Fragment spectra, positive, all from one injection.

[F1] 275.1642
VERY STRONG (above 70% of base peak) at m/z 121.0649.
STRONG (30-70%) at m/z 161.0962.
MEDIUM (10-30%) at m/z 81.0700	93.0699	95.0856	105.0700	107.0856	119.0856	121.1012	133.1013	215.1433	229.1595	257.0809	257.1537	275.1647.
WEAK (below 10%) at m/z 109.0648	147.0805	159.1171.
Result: The ion is C17H23O3+. Estimated probability 1.00. Elutes at 4.9 min.
Peak assignments: 275.1647: C17H23O3+ (precursor); 257.1537: C17H21O2+ (H2O lost); 229.1595: C16H21O+ (CH2O2 lost); 215.1433: C15H19O+ (C2H4O2 lost); 161.0962: C11H13O+ (C6H10O2 lost); 159.1171: C12H15+ (C5H8O3 lost); 147.0805: C10H11O+ (C7H12O2 lost); 133.1013: C10H13+ (C7H10O3 lost); 121.1012: C9H13+ (C8H10O3 lost); 121.0649: C8H9O+ (C9H14O2 lost); 119.0856: C9H11+ (C8H12O3 lost); 109.0648: C7H9O+ (C10H14O2 lost); 107.0856: C8H11+ (C9H12O3 lost); 105.0700: C8H9+ (C9H14O3 lost); 95.0856: C7H11+ (C10H12O3 lost); 93.0699: C7H9+ (C10H14O3 lost); 81.0700: C6H9+ (C11H14O3 lost)

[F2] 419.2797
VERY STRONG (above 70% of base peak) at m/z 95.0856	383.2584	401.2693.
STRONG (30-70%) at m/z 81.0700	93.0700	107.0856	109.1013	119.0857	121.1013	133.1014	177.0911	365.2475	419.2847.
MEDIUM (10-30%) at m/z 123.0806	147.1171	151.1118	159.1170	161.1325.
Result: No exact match. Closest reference: terpestacin, CC1=CCC2(C)C(=O)C(=O)C(=C(C)CO)C2CCC(C)C(O)CCC(C)=CCC1 ([M+H]+ 403.2843), shifted by +15.9949 (+O). So [M+H]+ of C25H38O5. The formula is firmer than the structure. Elutes at 5.0 min.
Peak assignments: 401.2693: C25H37O4+ (H2O lost); 383.2584: C25H35O3+ (2 H2O lost); 177.0911: C11H13O2+; 161.1325: C12H17+; 159.1170: C12H15+; 151.1118: C10H15O+; 147.1171: C11H15+; 133.1014: C10H13+; 123.0806: C8H11O+; 121.1013: C9H13+; 119.0857: C9H11+; 109.1013: C8H13+; 107.0856: C8H11+; 95.0856: C7H11+; 93.0700: C7H9+; 81.0700: C6H9+

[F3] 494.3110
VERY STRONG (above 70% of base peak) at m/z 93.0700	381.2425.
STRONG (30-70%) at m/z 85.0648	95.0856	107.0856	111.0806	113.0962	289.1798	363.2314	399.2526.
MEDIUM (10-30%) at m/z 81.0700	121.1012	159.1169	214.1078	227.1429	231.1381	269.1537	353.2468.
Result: The ion is C27H44NO7+. Estimated probability 1.00. Elutes at 5.0 min.
Peak assignments: 399.2526: C25H35O4+ (C2H9NO3 lost); 381.2425: C25H33O3+ (C2H11NO4 lost); 363.2314: C25H31O2+ (C2H13NO5 lost); 353.2468: C24H33O2+ (C3H11NO5 lost); 289.1798: C18H25O3+; 269.1537: C18H21O2+; 231.1381: C15H19O2+; 227.1429: C16H19O+; 214.1078: C10H16NO4+; 159.1169: C12H15+; 121.1012: C9H13+; 113.0962: C7H13O+; 111.0806: C7H11O+; 107.0856: C8H11+; 95.0856: C7H11+; 93.0700: C7H9+; 85.0648: C5H9O+; 81.0700: C6H9+

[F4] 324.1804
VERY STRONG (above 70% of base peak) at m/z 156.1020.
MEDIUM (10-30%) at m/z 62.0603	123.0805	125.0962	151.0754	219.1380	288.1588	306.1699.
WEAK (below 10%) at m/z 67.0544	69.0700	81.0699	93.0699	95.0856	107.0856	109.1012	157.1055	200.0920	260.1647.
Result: C17H26NO5+; most likely C17H25NO5 as [M+H]+. No structure assigned. Estimated probability 0.85. Elutes at 5.0 min.
Peak assignments: 306.1699: C17H24NO4+ (H2O lost); 288.1588: C17H22NO3+ (2 H2O lost); 260.1647: C16H22NO2+ (CH2O2 + H2O lost); 219.1380: C14H19O2+ (C3H7NO3 lost); 200.0920: C9H14NO4+ (C8H12O lost); 156.1020: C8H14NO2+ (C9H12O3 lost); 151.0754: C9H11O2+ (C8H15NO3 lost); 125.0962: C8H13O+ (C9H13NO4 lost); 123.0805: C8H11O+; 107.0856: C8H11+; 95.0856: C7H11+; 81.0699: C6H9+; 62.0603: C2H8NO+

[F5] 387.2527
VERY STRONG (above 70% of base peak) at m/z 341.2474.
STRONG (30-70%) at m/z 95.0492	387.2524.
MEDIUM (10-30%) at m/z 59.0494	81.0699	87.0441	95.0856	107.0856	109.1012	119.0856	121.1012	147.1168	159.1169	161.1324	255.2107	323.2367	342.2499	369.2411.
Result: The ion is C24H35O4+. Estimated probability 0.96. Elutes at 5.0 min.
Peak assignments: 387.2524: C24H35O4+ (precursor); 341.2474: C23H33O2+ (CH2O2 lost); 323.2367: C23H31O+ (CH2O2 + H2O lost); 255.2107: C19H27+ (C5H8O4 lost); 161.1324: C12H17+; 159.1169: C12H15+; 147.1168: C11H15+; 121.1012: C9H13+; 119.0856: C9H11+; 109.1012: C8H13+; 107.0856: C8H11+; 95.0856: C7H11+; 95.0492: C6H7O+; 87.0441: C4H7O2+; 81.0699: C6H9+; 59.0494: C3H7O+

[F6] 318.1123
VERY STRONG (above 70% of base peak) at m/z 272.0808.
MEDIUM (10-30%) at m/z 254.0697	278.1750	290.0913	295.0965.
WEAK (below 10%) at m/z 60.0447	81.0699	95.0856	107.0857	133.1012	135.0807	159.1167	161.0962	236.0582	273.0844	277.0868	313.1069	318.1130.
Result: Not annotated. Elutes at 5.1 min.

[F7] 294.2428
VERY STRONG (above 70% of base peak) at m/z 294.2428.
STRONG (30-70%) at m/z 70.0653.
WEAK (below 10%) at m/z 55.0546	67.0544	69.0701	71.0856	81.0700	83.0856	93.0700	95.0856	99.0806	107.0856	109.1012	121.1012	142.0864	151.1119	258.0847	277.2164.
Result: The ion is C18H32NO2+. Estimated probability 1.00. Elutes at 5.2 min.
Peak assignments: 294.2428: C18H32NO2+ (precursor); 277.2164: C18H29O2+ (NH3 lost); 109.1012: C8H13+ (C10H19NO2 lost); 95.0856: C7H11+ (C11H21NO2 lost); 83.0856: C6H11+; 81.0700: C6H9+; 69.0701: C5H9+; 67.0544: C5H7+

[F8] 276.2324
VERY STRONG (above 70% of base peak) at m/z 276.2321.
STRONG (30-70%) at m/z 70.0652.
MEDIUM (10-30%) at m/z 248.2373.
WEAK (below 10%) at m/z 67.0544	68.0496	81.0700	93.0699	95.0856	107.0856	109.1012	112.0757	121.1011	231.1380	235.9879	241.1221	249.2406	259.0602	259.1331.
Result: Tentative composition C18H30NO+. Estimated probability 0.85. Elutes at 5.2 min.
Peak assignments: 276.2321: C18H30NO+ (precursor); 248.2373: C17H30N+ (CO lost); 121.1011: C9H13+ (C9H17NO lost); 112.0757: C6H10NO+ (C12H20 lost); 109.1012: C8H13+ (C10H17NO lost); 107.0856: C8H11+ (C10H19NO lost); 95.0856: C7H11+ (C11H19NO lost); 93.0699: C7H9+ (C11H21NO lost); 81.0700: C6H9+ (C12H21NO lost); 70.0652: C4H8N+; 68.0496: C4H6N+; 67.0544: C5H7+

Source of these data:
Organism: Alternaria
Instrument: Q Exactive
Sample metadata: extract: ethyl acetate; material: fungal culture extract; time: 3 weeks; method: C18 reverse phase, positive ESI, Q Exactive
Title: Chemical and Genetic Fungal Diversity
